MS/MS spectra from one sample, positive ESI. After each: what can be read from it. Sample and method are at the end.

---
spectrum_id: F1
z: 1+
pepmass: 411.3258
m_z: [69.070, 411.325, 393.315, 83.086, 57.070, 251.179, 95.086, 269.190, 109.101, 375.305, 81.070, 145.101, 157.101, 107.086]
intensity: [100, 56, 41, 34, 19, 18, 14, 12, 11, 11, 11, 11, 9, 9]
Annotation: Ion formula C28H43O2+; adduct and structure open. Retention time: 461 s.
Fragment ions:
  57.070 C4H9+
  69.070 C5H9+
  81.070 C6H9+
  83.086 C6H11+
  95.086 C7H11+
  107.086 C8H11+
  109.101 C8H13+
  145.101 C11H13+
  157.101 C12H13+
  251.179 C19H23+
  269.190 C19H25O+
  375.305 C28H39+
  393.315 C28H41O+
  411.325 C28H43O2+ (precursor)

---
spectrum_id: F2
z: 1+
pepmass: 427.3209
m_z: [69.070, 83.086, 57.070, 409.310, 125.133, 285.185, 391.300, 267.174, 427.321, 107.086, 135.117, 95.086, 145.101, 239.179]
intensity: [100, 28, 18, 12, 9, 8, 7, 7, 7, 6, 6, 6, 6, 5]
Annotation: C28H43O3+; most likely C28H42O3 as [M+H]+. No structure assigned. Retention time: 453 s.
Fragment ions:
  57.070 C4H9+
  69.070 C5H9+
  83.086 C6H11+
  95.086 C7H11+
  107.086 C8H11+
  125.133 C9H17+
  145.101 C11H13+
  239.179 C18H23+
  267.174 C19H23O+
  285.185 C19H25O2+
  391.300 C28H39O+
  409.310 C28H41O2+
  427.321 C28H43O3+ (precursor)
Possible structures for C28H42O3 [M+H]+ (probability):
  5,8-Epidioxyergosta-6,9(11),22-trien-3-ol, CC(C)C(C)C=CC(C)C1CCC2C34C=CC5(CC(O)CCC5(C)C3=CCC12C)OO4, p=0.07
  CC(C)C(C)C=CC(C)C1CCC2C3C(=O)C4OC45CC(O)CCC5(C)C3=CCC12C, p=0.06
  not listed, p=0.87

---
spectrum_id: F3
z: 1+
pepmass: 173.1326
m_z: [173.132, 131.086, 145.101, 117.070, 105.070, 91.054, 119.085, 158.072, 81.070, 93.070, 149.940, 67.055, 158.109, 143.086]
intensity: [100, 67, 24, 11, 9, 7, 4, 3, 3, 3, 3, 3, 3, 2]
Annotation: Ion formula C13H17+; adduct and structure open. Retention time: 439 s.
Fragment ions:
  67.055 C5H7+
  81.070 C6H9+
  91.054 C7H7+
  93.070 C7H9+
  105.070 C8H9+
  117.070 C9H9+
  119.085 C9H11+
  131.086 C10H11+
  145.101 C11H13+
  173.132 C13H17+ (precursor)

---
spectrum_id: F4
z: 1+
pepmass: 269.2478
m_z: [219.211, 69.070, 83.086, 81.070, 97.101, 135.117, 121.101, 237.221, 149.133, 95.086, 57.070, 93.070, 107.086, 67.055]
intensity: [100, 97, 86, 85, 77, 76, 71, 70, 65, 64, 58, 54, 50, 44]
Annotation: Ion formula C17H33O2+; adduct and structure open. Retention time: 434 s.
Fragment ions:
  57.070 C4H9+
  67.055 C5H7+
  69.070 C5H9+
  81.070 C6H9+
  83.086 C6H11+
  93.070 C7H9+
  95.086 C7H11+
  97.101 C7H13+
  107.086 C8H11+
  219.211 C16H27+
  237.221 C16H29O+
Possible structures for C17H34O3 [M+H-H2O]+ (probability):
  methyl 7-hydroxyhexadecanoate, CCCCCCCCCC(O)CCCCCC(=O)OC, p=0.07
  methyl 10-hydroxyhexadecanoate, CCCCCCC(O)CCCCCCCCC(=O)OC, p=0.07
  methyl 8-hydroxyhexadecanoate, CCCCCCCCC(O)CCCCCCC(=O)OC, p=0.06
  methyl 6-hydroxyhexadecanoate, CCCCCCCCCCC(O)CCCCC(=O)OC, p=0.05
  methyl 9-hydroxyhexadecanoate, CCCCCCCC(O)CCCCCCCC(=O)OC, p=0.03
  not listed, p=0.72

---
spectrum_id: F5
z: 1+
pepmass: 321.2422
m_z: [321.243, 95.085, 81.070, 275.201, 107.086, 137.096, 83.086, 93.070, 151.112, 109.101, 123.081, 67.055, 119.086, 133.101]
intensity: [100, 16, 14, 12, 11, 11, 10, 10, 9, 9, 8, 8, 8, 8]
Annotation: C20H33O3+; most likely C20H32O3 as [M+H]+. No structure assigned. Retention time: 433 s.
Fragment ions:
  67.055 C5H7+
  81.070 C6H9+
  83.086 C6H11+
  93.070 C7H9+
  95.085 C7H11+
  107.086 C8H11+
  109.101 C8H13+
  119.086 C9H11+
  123.081 C8H11O+
  137.096 C9H13O+
  151.112 C10H15O+
  275.201 C18H27O2+
  321.243 C20H33O3+ (precursor)

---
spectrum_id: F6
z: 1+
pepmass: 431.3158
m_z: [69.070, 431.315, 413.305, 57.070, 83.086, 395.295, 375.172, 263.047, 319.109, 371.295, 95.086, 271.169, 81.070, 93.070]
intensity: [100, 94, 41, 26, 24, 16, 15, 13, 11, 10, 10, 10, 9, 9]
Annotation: Ion formula C27H43O4+; adduct and structure open. Retention time: 438 s.
Fragment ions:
  57.070 C4H9+
  69.070 C5H9+
  81.070 C6H9+
  83.086 C6H11+
  93.070 C7H9+
  95.086 C7H11+
  271.169 C18H23O2+
  371.295 C25H39O2+
  395.295 C27H39O2+
  413.305 C27H41O3+
  431.315 C27H43O4+ (precursor)

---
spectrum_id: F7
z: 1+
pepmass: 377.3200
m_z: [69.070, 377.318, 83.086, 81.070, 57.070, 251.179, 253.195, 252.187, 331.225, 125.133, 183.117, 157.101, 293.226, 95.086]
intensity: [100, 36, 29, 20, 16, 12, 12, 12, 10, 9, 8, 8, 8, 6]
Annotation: Ion formula C28H41+; adduct and structure open. Class: Steroids and steroid derivatives. Retention time: 449 s.
Fragment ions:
  57.070 C4H9+
  69.070 C5H9+
  81.070 C6H9+
  83.086 C6H11+
  95.086 C7H11+
  125.133 C9H17+
  157.101 C12H13+
  183.117 C14H15+
  251.179 C19H23+
  252.187 C19H24+•
  253.195 C19H25+
  293.226 C22H29+
  377.318 C28H41+ (precursor)

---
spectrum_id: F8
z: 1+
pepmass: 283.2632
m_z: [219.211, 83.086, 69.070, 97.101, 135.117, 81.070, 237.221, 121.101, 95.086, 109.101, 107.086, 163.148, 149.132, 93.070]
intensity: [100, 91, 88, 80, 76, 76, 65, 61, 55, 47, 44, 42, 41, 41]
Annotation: C18H34O2, [M+H]+: FA 18:1 or an isomer (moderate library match). Retention time: 455 s.
Fragment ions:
  69.070 C5H9+
  81.070 C6H9+
  83.086 C6H11+
  93.070 C7H9+
  95.086 C7H11+
  97.101 C7H13+
  107.086 C8H11+
  109.101 C8H13+
  149.132 C11H17+
  219.211 C16H27+

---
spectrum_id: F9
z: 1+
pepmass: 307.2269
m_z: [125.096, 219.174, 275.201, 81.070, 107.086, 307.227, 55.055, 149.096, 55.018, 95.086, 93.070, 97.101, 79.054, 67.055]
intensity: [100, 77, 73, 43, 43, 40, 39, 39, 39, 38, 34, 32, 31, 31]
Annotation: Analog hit: FA 18:3;O2 | [M+H-H2O]+ | delta +14.0157 | +CH2. Ion formula C19H31O3+. Suggests one more CH2 (methylated form or homolog). The link is tentative. Retention time: 431 s.
Fragment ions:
  55.018 C3H3O+
  55.055 C4H7+
  67.055 C5H7+
  79.054 C6H7+
  81.070 C6H9+
  93.070 C7H9+
  95.086 C7H11+
  97.101 C7H13+
  107.086 C8H11+
  125.096 C8H13O+
  149.096 C10H13O+
  275.201 C18H27O2+
  307.227 C19H31O3+ (precursor)

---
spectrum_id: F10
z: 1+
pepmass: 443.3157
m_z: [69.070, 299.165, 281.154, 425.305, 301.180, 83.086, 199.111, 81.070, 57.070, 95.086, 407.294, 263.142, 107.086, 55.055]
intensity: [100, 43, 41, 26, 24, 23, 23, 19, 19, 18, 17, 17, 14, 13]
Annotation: Ion formula C28H43O4+; adduct and structure open. Retention time: 439 s.
Fragment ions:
  55.055 C4H7+
  57.070 C4H9+
  69.070 C5H9+
  81.070 C6H9+
  83.086 C6H11+
  95.086 C7H11+
  107.086 C8H11+
  199.111 C14H15O+
  299.165 C19H23O3+
  301.180 C19H25O3+
  407.294 C28H39O2+
  425.305 C28H41O3+

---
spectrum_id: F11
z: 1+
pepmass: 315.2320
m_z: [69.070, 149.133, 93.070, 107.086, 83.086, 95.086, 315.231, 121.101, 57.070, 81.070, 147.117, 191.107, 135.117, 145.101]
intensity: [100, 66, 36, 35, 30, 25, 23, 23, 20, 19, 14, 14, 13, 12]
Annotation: Ion formula C21H31O2+; adduct and structure open. Retention time: 446 s.
Fragment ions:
  57.070 C4H9+
  69.070 C5H9+
  81.070 C6H9+
  83.086 C6H11+
  93.070 C7H9+
  95.086 C7H11+
  107.086 C8H11+
  145.101 C11H13+
  149.133 C11H17+
  191.107 C12H15O2+
  315.231 C21H31O2+ (precursor)

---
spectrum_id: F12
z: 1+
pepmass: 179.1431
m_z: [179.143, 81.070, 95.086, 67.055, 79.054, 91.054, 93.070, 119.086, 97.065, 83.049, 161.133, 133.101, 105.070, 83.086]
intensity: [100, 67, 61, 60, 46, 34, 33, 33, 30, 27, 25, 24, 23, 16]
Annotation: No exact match. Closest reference: FA 18:2 ([M+H-H2O]+ 263.2369), shifted by -84.0939 (-C6H12). That gives C12H19O+. Retention time: 450 s.
Fragment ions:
  67.055 C5H7+
  79.054 C6H7+
  81.070 C6H9+
  83.049 C5H7O+
  83.086 C6H11+
  91.054 C7H7+
  93.070 C7H9+
  95.086 C7H11+
  97.065 C6H9O+
  105.070 C8H9+
  119.086 C9H11+
  161.133 C12H17+
  179.143 C12H19O+ (precursor)

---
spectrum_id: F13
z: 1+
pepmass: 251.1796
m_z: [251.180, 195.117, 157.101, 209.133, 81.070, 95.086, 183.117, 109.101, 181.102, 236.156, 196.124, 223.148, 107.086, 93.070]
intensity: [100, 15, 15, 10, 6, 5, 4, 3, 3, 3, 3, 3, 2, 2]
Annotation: Ion formula C19H23+; adduct and structure open. Retention time: 459 s.
Fragment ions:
  81.070 C6H9+
  93.070 C7H9+
  95.086 C7H11+
  107.086 C8H11+
  109.101 C8H13+
  157.101 C12H13+
  181.102 C14H13+
  183.117 C14H15+
  195.117 C15H15+
  196.124 C15H16+•
  209.133 C16H17+
  223.148 C17H19+
  236.156 C18H20+•
  251.180 C19H23+ (precursor)

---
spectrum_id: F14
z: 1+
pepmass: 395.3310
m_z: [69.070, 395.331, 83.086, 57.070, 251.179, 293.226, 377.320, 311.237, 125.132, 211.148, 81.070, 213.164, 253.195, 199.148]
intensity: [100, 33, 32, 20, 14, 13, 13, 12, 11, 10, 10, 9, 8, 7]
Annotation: C28H43O+; most likely C28H42O as [M+H]+. No structure assigned. Class: Steroids and steroid derivatives. Retention time: 456 s.
Fragment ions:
  57.070 C4H9+
  69.070 C5H9+
  81.070 C6H9+
  83.086 C6H11+
  125.132 C9H17+
  199.148 C15H19+
  211.148 C16H19+
  213.164 C16H21+
  251.179 C19H23+
  253.195 C19H25+
  293.226 C22H29+
  311.237 C22H31O+
  377.320 C28H41+
  395.331 C28H43O+ (precursor)
Possible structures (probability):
  CC(C)C(C)C=CC(C)C1CC=C2C3=C(CCC21C)C1(C)CCC(O)CC1=CC3 as [M+H]+, p=0.22
  Cerevisterol, CC(C)C(C)C=CC(C)C1CCC2C3=CC(O)C4(O)CC(O)CCC4(C)C3CCC21C as [M+H-2H2O]+, p=0.14
  not listed, p=0.64

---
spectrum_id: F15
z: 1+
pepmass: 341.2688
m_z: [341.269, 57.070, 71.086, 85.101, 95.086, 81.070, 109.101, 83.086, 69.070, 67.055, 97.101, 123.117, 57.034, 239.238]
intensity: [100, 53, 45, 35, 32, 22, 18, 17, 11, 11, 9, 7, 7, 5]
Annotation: Ion formula C20H37O4+; adduct and structure open. This ion alone may not settle the call. Retention time: 444 s.
Fragment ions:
  57.034 C3H5O+
  57.070 C4H9+
  67.055 C5H7+
  69.070 C5H9+
  71.086 C5H11+
  81.070 C6H9+
  83.086 C6H11+
  85.101 C6H13+
  95.086 C7H11+
  97.101 C7H13+
  109.101 C8H13+
  123.117 C9H15+
  239.238 C16H31O+
  341.269 C20H37O4+ (precursor)

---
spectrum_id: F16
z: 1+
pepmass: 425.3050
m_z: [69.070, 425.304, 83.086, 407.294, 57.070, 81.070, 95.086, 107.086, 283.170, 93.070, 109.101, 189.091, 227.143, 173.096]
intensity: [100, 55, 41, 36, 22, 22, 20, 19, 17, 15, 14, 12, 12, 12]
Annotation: Ion formula C28H41O3+; adduct and structure open. Retention time: 433 s.
Fragment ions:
  57.070 C4H9+
  69.070 C5H9+
  81.070 C6H9+
  83.086 C6H11+
  93.070 C7H9+
  95.086 C7H11+
  107.086 C8H11+
  109.101 C8H13+
  173.096 C12H13O+
  189.091 C12H13O2+
  227.143 C16H19O+
  283.170 C19H23O2+
  407.294 C28H39O2+
  425.304 C28H41O3+ (precursor)

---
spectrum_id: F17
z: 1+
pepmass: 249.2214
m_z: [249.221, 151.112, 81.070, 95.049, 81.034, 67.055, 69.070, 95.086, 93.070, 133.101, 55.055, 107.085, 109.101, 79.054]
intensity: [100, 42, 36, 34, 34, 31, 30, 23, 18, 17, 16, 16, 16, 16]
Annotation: Ion formula C17H29O+; adduct and structure open. Retention time: 454 s.
Fragment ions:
  55.055 C4H7+
  67.055 C5H7+
  69.070 C5H9+
  79.054 C6H7+
  81.034 C5H5O+
  81.070 C6H9+
  93.070 C7H9+
  95.049 C6H7O+
  95.086 C7H11+
  107.085 C8H11+
  109.101 C8H13+
  151.112 C10H15O+
  249.221 C17H29O+ (precursor)

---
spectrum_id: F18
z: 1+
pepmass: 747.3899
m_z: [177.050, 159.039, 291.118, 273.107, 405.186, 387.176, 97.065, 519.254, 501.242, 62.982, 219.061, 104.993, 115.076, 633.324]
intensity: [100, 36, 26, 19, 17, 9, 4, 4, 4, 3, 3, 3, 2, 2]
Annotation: Unknown. Retention time: 463 s.

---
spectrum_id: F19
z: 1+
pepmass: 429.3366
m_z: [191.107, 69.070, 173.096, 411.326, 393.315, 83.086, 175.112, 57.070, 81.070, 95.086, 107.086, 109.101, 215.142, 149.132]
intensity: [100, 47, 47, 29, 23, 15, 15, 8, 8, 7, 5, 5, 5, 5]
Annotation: Formula C28H44O3, ion [M+H]+. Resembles Ergosterol peroxide (CC(C)C(C)C=CC(C)C1CCC2C1(C)CCC1C23C=CC2(CC(O)CCC12C)OO3) but not peak for peak; possibly an isomer. Retention time: 451 s.
Fragment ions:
  57.070 C4H9+
  69.070 C5H9+
  81.070 C6H9+
  83.086 C6H11+
  95.086 C7H11+
  107.086 C8H11+
  109.101 C8H13+
  149.132 C11H17+
  173.096 C12H13O+
  175.112 C12H15O+
  191.107 C12H15O2+
  215.142 C15H19O+
  393.315 C28H41O+
  411.326 C28H43O2+

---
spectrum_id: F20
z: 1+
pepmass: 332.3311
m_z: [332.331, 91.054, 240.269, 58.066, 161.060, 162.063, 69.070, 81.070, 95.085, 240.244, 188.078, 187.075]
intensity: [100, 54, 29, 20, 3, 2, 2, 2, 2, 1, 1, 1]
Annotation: Ion formula C23H42N+; adduct and structure open. Class: Benzene and substituted derivatives. Retention time: 423 s.
Fragment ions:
  58.066 C3H8N+
  91.054 C7H7+
  240.269 C16H34N+
  332.331 C23H42N+ (precursor)

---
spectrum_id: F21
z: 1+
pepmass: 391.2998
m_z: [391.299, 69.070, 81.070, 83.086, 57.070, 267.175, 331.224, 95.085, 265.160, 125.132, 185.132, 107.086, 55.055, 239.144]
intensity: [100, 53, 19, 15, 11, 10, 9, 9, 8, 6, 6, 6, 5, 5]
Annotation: Ion formula C28H39O+; adduct and structure open. Retention time: 447 s.
Fragment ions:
  55.055 C4H7+
  57.070 C4H9+
  69.070 C5H9+
  81.070 C6H9+
  83.086 C6H11+
  95.085 C7H11+
  107.086 C8H11+
  125.132 C9H17+
  185.132 C14H17+
  265.160 C19H21O+
  267.175 C19H23O+
  391.299 C28H39O+ (precursor)

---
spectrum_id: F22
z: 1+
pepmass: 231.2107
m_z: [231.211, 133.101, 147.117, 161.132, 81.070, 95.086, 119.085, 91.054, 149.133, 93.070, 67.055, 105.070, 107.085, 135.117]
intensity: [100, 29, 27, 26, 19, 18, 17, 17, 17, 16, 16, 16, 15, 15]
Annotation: Ion formula C17H27+; adduct and structure open. Retention time: 455 s.
Fragment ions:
  67.055 C5H7+
  81.070 C6H9+
  91.054 C7H7+
  93.070 C7H9+
  95.086 C7H11+
  105.070 C8H9+
  107.085 C8H11+
  119.085 C9H11+
  149.133 C11H17+
  161.132 C12H17+
  231.211 C17H27+ (precursor)

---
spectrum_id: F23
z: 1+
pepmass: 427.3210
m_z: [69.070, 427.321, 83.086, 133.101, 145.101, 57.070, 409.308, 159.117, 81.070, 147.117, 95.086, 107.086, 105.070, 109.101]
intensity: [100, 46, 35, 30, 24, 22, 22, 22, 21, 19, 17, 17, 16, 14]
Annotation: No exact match. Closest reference: Ergosterol peroxide, CC(C)C(C)C=CC(C)C1CCC2C1(C)CCC1C23C=CC2(CC(O)CCC12C)OO3 ([M+H]+ 429.3363), shifted by -2.0157 (-H2). That gives C28H42O3 ([M+H]+). Reads as two fewer hydrogens (one more ring or double bond). The scaffold is a hypothesis. Retention time: 430 s.
Fragment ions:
  57.070 C4H9+
  69.070 C5H9+
  81.070 C6H9+
  83.086 C6H11+
  95.086 C7H11+
  105.070 C8H9+
  107.086 C8H11+
  109.101 C8H13+
  145.101 C11H13+
  159.117 C12H15+
  427.321 C28H43O3+ (precursor)

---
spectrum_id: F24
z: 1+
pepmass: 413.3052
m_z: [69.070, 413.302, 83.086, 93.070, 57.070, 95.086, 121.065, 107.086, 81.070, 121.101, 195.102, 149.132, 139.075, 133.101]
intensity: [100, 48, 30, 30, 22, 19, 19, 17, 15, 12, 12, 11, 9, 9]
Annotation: Ion formula C27H41O3+; adduct and structure open. Retention time: 468 s.
Fragment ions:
  57.070 C4H9+
  69.070 C5H9+
  81.070 C6H9+
  83.086 C6H11+
  93.070 C7H9+
  95.086 C7H11+
  107.086 C8H11+
  121.065 C8H9O+
  139.075 C8H11O2+
  149.132 C11H17+
  195.102 C11H15O3+
  413.302 C27H41O3+ (precursor)

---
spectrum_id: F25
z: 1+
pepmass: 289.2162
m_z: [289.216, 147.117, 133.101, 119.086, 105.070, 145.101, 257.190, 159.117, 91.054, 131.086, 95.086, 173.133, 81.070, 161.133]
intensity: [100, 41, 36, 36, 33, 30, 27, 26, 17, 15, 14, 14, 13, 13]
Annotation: Ion formula C19H29O2+; adduct and structure open. Retention time: 432 s.
Fragment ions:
  81.070 C6H9+
  91.054 C7H7+
  95.086 C7H11+
  105.070 C8H9+
  119.086 C9H11+
  131.086 C10H11+
  145.101 C11H13+
  159.117 C12H15+
  161.133 C12H17+
  173.133 C13H17+
  257.190 C18H25O+
  289.216 C19H29O2+ (precursor)

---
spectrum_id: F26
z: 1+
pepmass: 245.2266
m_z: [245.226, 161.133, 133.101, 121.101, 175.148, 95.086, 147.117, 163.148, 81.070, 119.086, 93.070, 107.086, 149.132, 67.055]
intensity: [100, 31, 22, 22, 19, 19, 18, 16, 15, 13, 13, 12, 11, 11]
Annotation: Ion formula C18H29+; adduct and structure open. Retention time: 441 s.
Fragment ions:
  67.055 C5H7+
  81.070 C6H9+
  93.070 C7H9+
  95.086 C7H11+
  107.086 C8H11+
  119.086 C9H11+
  149.132 C11H17+
  161.133 C12H17+
  163.148 C12H19+
  175.148 C13H19+
  245.226 C18H29+ (precursor)

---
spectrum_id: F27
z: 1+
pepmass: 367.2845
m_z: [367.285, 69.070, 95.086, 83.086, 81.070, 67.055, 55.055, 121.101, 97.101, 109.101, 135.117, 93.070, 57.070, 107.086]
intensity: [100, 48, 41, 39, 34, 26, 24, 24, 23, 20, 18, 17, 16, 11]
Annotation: Ion formula C22H39O4+; adduct and structure open. Retention time: 453 s.
Fragment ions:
  55.055 C4H7+
  57.070 C4H9+
  67.055 C5H7+
  69.070 C5H9+
  81.070 C6H9+
  83.086 C6H11+
  93.070 C7H9+
  95.086 C7H11+
  97.101 C7H13+
  107.086 C8H11+
  109.101 C8H13+
  367.285 C22H39O4+ (precursor)

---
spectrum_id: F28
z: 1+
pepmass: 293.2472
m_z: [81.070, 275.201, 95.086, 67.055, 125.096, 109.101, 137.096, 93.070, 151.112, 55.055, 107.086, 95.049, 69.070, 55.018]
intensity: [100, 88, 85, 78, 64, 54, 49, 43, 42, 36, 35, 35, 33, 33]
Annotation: Ion formula C19H33O2+; adduct and structure open. Retention time: 429 s.
Fragment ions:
  55.018 C3H3O+
  55.055 C4H7+
  67.055 C5H7+
  69.070 C5H9+
  81.070 C6H9+
  93.070 C7H9+
  95.049 C6H7O+
  95.086 C7H11+
  107.086 C8H11+
  109.101 C8H13+
  125.096 C8H13O+
  137.096 C9H13O+
  151.112 C10H15O+

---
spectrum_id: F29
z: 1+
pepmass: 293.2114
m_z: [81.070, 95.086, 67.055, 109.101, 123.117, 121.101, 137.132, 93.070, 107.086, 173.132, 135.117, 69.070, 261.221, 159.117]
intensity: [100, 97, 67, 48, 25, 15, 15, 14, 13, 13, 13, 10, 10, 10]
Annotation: Ion formula C18H29O3+; adduct and structure open. Retention time: 445 s.
Fragment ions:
  67.055 C5H7+
  69.070 C5H9+
  81.070 C6H9+
  93.070 C7H9+
  95.086 C7H11+
  107.086 C8H11+
  109.101 C8H13+
  123.117 C9H15+
  137.132 C10H17+
  159.117 C12H15+
  173.132 C13H17+

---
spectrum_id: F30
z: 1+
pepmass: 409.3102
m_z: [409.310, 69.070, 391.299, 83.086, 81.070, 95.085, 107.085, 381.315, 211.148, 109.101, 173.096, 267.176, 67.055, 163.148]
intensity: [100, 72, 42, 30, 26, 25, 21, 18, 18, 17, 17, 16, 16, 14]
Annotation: Ion formula C28H41O2+; adduct and structure open. Retention time: 445 s.
Fragment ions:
  67.055 C5H7+
  69.070 C5H9+
  81.070 C6H9+
  83.086 C6H11+
  95.085 C7H11+
  107.085 C8H11+
  109.101 C8H13+
  163.148 C12H19+
  173.096 C12H13O+
  211.148 C16H19+
  381.315 C27H41O+
  391.299 C28H39O+
  409.310 C28H41O2+ (precursor)

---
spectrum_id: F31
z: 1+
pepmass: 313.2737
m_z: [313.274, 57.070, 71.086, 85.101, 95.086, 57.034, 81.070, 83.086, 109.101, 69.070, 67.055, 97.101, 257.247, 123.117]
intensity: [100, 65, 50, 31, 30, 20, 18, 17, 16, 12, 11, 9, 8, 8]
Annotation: Ion formula C19H37O3+; adduct and structure open. Class: Glycerolipids. Retention time: 461 s.
Fragment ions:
  57.034 C3H5O+
  57.070 C4H9+
  67.055 C5H7+
  69.070 C5H9+
  71.086 C5H11+
  81.070 C6H9+
  83.086 C6H11+
  85.101 C6H13+
  95.086 C7H11+
  97.101 C7H13+
  109.101 C8H13+
  123.117 C9H15+
  257.247 C16H33O2+
  313.274 C19H37O3+ (precursor)

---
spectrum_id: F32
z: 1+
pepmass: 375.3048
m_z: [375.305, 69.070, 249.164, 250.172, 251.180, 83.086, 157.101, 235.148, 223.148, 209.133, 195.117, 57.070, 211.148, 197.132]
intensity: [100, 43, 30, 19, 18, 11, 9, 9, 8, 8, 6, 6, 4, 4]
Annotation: Ion formula C28H39+; adduct and structure open. Retention time: 442 s.
Fragment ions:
  57.070 C4H9+
  69.070 C5H9+
  83.086 C6H11+
  157.101 C12H13+
  195.117 C15H15+
  197.132 C15H17+
  209.133 C16H17+
  211.148 C16H19+
  223.148 C17H19+
  235.148 C18H19+
  249.164 C19H21+
  250.172 C19H22+•
  251.180 C19H23+
  375.305 C28H39+ (precursor)

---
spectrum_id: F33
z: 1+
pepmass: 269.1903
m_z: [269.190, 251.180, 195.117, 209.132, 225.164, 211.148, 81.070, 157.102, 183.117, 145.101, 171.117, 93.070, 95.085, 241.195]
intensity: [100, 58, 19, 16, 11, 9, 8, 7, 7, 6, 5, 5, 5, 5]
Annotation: Ion formula C19H25O+; adduct and structure open. Retention time: 460 s.
Fragment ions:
  81.070 C6H9+
  93.070 C7H9+
  95.085 C7H11+
  145.101 C11H13+
  157.102 C12H13+
  171.117 C13H15+
  183.117 C14H15+
  195.117 C15H15+
  209.132 C16H17+
  211.148 C16H19+
  225.164 C17H21+
  241.195 C18H25+
  251.180 C19H23+
  269.190 C19H25O+ (precursor)

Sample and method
Source given for the study: environmental samples
Instrument: Q Exactive
Preparation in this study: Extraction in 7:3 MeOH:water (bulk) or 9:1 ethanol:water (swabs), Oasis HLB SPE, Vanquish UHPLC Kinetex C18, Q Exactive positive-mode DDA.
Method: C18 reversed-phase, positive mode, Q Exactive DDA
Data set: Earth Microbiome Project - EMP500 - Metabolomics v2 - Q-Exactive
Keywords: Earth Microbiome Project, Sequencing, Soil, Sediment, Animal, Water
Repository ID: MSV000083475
